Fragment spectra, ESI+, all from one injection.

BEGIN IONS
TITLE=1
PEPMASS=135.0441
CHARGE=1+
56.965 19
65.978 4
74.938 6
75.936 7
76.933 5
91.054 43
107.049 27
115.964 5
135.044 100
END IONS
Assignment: Composition C8H7O2+; not identified further. Estimated probability 1.00. RT = 231 s.
Peak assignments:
- 135.044 = precursor
- 107.049 = C7H7O+ loss of CO
- 91.054 = C7H7+ loss of CO2

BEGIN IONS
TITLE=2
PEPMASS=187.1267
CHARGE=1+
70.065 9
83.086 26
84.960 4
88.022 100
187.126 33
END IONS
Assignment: Ion C9H19N2S+, likely [M+H]+ of C9H18N2S; structure open. Estimated probability 0.93. RT = 277 s.
Structure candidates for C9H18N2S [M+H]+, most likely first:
- 3-cyclohexyl-1,1-dimethylthiourea, CN(C)C(=S)NC1CCCCC1: 28%
- 1-cyclohexyl-3-ethylthiourea, CCNC(=S)NC1CCCCC1: 4%
- not listed: 68%
Peak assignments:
- 187.126 = precursor
- 88.022 = C3H6NS+ loss of C6H13N
- 83.086 = C6H11+
- 70.065 = C4H8N+

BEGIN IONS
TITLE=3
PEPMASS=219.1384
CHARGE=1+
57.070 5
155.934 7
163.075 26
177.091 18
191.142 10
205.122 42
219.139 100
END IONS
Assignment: Composition C14H19O2+; not identified further. Estimated probability 0.99. RT = 367 s.
Peak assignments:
- 219.139 = precursor
- 205.122 = C13H17O2+ loss of CH2
- 191.142 = C13H19O+ loss of CO
- 177.091 = C11H13O2+ loss of C3H6
- 163.075 = C10H11O2+ loss of C4H8
- 57.070 = C4H9+

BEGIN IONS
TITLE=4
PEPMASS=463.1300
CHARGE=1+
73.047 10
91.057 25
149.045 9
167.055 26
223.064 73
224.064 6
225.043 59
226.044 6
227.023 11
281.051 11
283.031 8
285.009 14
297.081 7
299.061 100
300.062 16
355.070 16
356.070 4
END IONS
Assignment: Level 2: C23H25F3N2O5S | [M+H-2H2O]+ | CC1CN(c2ccc(OC(F)(F)F)cc2)CC(C)N1S(=O)(=O)c1cccc2c1CC(C(=O)O)C2 Regioisomers cannot be ruled out by MS2. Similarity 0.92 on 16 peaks. RT = 495 s.
Peak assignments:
- 297.081 = C20H10FN2+
- 91.057 = C4H11S+

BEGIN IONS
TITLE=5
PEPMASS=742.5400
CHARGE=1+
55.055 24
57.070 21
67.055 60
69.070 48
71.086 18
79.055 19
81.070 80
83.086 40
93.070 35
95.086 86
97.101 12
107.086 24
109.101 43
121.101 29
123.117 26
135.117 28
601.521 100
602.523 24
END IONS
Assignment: Fragments are those of a phosphatidylethanolamine. Mass fits PE 36:3, C41H76NO8P, as [M+H]+. Sum composition; the individual chains are not resolved. RT = 511 s.
Peak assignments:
- 601.521 = C39H69O4+
- 135.117 = C10H15+
- 123.117 = C9H15+
- 121.101 = C9H13+
- 109.101 = C8H13+
- 107.086 = C8H11+
- 97.101 = C7H13+
- 95.086 = C7H11+
- 93.070 = C7H9+
- 83.086 = C6H11+
- 81.070 = C6H9+
- 79.055 = C6H7+
- 71.086 = C5H11+
- 69.070 = C5H9+
- 67.055 = C5H7+
- 57.070 = C4H9+
- 55.055 = C4H7+

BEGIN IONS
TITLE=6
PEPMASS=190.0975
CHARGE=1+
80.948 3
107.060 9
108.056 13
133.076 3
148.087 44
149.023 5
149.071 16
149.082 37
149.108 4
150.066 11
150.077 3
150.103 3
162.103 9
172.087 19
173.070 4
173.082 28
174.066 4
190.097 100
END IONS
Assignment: Composition C10H12N3O+; not identified further. Estimated probability 1.00. RT = 573 s.
Peak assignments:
- 190.097 = precursor
- 174.066 = C9H8N3O+ loss of CH4
- 172.087 = C10H10N3+ loss of H2O
- 162.103 = C9H12N3+ loss of CO
- 150.066 = C7H8N3O+ loss of C3H4
- 149.071 = C8H9N2O+ loss of C2H3N
- 148.087 = C8H10N3+ loss of C2H2O
- 133.076 = C8H9N2+ loss of C2H3NO
- 108.056 = C5H6N3+ loss of C5H6O
- 107.060 = C6H7N2+ loss of C4H5NO

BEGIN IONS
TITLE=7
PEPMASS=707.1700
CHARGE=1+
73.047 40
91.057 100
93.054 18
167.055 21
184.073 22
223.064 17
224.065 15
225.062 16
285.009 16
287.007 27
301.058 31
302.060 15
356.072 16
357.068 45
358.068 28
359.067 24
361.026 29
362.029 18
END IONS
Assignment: Unknown. RT = 576 s

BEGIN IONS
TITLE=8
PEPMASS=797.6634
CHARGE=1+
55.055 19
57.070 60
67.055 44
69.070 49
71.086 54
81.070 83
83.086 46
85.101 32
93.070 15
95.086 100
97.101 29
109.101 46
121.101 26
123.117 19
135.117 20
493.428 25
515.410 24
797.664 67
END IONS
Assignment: Ion C49H90NaO6+, likely [M+Na]+ of C49H90O6; structure open. Class: Glycerolipids. Estimated probability 0.93. RT = 582 s.
Peak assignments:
- 797.664 = precursor
- 493.428 = C31H57O4+
- 135.117 = C10H15+
- 123.117 = C9H15+
- 121.101 = C9H13+
- 109.101 = C8H13+
- 97.101 = C7H13+
- 95.086 = C7H11+
- 93.070 = C7H9+
- 85.101 = C6H13+
- 83.086 = C6H11+
- 81.070 = C6H9+
- 71.086 = C5H11+
- 69.070 = C5H9+
- 67.055 = C5H7+
- 57.070 = C4H9+
- 55.055 = C4H7+

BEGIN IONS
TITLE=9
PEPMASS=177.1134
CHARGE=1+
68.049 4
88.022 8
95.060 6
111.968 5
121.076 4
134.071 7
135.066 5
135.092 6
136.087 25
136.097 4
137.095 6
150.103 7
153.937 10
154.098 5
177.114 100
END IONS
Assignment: Composition C9H13N4+; not identified further. Estimated probability 0.92. RT = 596 s.
Peak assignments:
- 177.114 = precursor
- 150.103 = C8H12N3+ loss of HCN
- 137.095 = C7H11N3+•
- 136.087 = C7H10N3+ loss of C2H3N
- 135.092 = C8H11N2+ loss of CH2N2
- 135.066 = C6H7N4+ loss of C3H6
- 134.071 = C7H8N3+ loss of C2H5N
- 121.076 = C7H9N2+ loss of C2H4N2
- 95.060 = C5H7N2+ loss of C4H6N2
- 68.049 = C4H6N+

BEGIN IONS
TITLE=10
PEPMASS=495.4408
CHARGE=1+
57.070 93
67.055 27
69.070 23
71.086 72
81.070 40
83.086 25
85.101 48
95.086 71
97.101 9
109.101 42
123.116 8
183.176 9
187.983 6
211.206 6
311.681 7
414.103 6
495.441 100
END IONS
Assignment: Composition C31H59O4+; not identified further. Estimated probability 1.00. RT = 607 s.
Peak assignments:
- 495.441 = precursor
- 211.206 = C14H27O+
- 123.116 = C9H15+
- 109.101 = C8H13+
- 97.101 = C7H13+
- 95.086 = C7H11+
- 85.101 = C6H13+
- 83.086 = C6H11+
- 81.070 = C6H9+
- 71.086 = C5H11+
- 69.070 = C5H9+
- 67.055 = C5H7+
- 57.070 = C4H9+

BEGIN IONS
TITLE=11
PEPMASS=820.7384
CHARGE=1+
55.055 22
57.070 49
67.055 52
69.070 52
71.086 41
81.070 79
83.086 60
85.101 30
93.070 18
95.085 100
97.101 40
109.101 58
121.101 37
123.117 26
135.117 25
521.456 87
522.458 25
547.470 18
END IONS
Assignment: Ion C51H98NO6+, likely [M+NH4]+ of C51H94O6; structure open. Class: Glycerolipids. Estimated probability 0.98. RT = 615 s.
Peak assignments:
- 547.470 = C35H63O4+
- 521.456 = C33H61O4+
- 135.117 = C10H15+
- 123.117 = C9H15+
- 121.101 = C9H13+
- 109.101 = C8H13+
- 97.101 = C7H13+
- 95.085 = C7H11+
- 93.070 = C7H9+
- 85.101 = C6H13+
- 83.086 = C6H11+
- 81.070 = C6H9+
- 71.086 = C5H11+
- 69.070 = C5H9+
- 67.055 = C5H7+
- 57.070 = C4H9+
- 55.055 = C4H7+

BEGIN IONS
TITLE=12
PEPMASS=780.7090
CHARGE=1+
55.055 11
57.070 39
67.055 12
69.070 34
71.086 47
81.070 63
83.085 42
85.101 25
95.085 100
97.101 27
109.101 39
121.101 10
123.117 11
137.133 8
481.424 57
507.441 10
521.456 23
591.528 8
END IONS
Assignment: Ion C48H94NO6+, likely [M+NH4]+ of C48H90O6; structure open. Class: Glycerolipids. Estimated probability 0.96. RT = 691 s.
Peak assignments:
- 521.456 = C33H61O4+
- 507.441 = C32H59O4+
- 481.424 = C30H57O4+
- 137.133 = C10H17+
- 123.117 = C9H15+
- 121.101 = C9H13+
- 109.101 = C8H13+
- 97.101 = C7H13+
- 95.085 = C7H11+
- 85.101 = C6H13+
- 83.085 = C6H11+
- 81.070 = C6H9+
- 71.086 = C5H11+
- 69.070 = C5H9+
- 67.055 = C5H7+
- 57.070 = C4H9+
- 55.055 = C4H7+

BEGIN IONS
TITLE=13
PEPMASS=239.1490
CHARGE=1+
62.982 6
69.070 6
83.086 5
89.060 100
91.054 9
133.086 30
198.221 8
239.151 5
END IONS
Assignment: C10H22O6, seen as [M+H]+; assigned to pentaethylene glycol, OCCOCCOCCOCCOCCO. Class: Organooxygen compounds. Estimated probability 0.96. RT = 704 s.
Structure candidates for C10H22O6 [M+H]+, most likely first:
- pentaethylene glycol, OCCOCCOCCOCCOCCO: 96%
- not listed: 4%
Peak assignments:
- 239.151 = precursor
- 133.086 = C6H13O3+ (piece *CCOCCOCCO)
- 91.054 = C7H7+
- 89.060 = C4H9O2+ (piece *CCOCCO)
- 83.086 = C6H11+
- 69.070 = C5H9+

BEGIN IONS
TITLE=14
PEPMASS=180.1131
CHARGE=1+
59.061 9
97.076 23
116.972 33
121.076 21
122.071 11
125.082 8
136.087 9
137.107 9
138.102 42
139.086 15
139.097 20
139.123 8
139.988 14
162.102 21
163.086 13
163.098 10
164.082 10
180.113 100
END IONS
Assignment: Composition C9H14N3O+; not identified further. Estimated probability 0.99. RT = 707 s.
Peak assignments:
- 180.113 = precursor
- 164.082 = C8H10N3O+ loss of CH4
- 163.086 = C9H11N2O+ loss of NH3
- 162.102 = C9H12N3+ loss of H2O
- 139.086 = C7H11N2O+ loss of C2H3N
- 138.102 = C7H12N3+ loss of C2H2O
- 137.107 = C8H13N2+ loss of HNCO
- 136.087 = C7H10N3+ loss of C2H4O
- 122.071 = C6H8N3+ loss of C3H6O
- 121.076 = C7H9N2+ loss of C2H5NO
- 97.076 = C5H9N2+ loss of C4H5NO
- 59.061 = C2H7N2+

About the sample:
Mass spectrometer: Q Exactive
Run type: blank
Method: C18 RP-UHPLC positive, Q Exactive
Study: cheese cultures - Jan 2018
Keywords: cheese, bacteria, fungi, untargeted
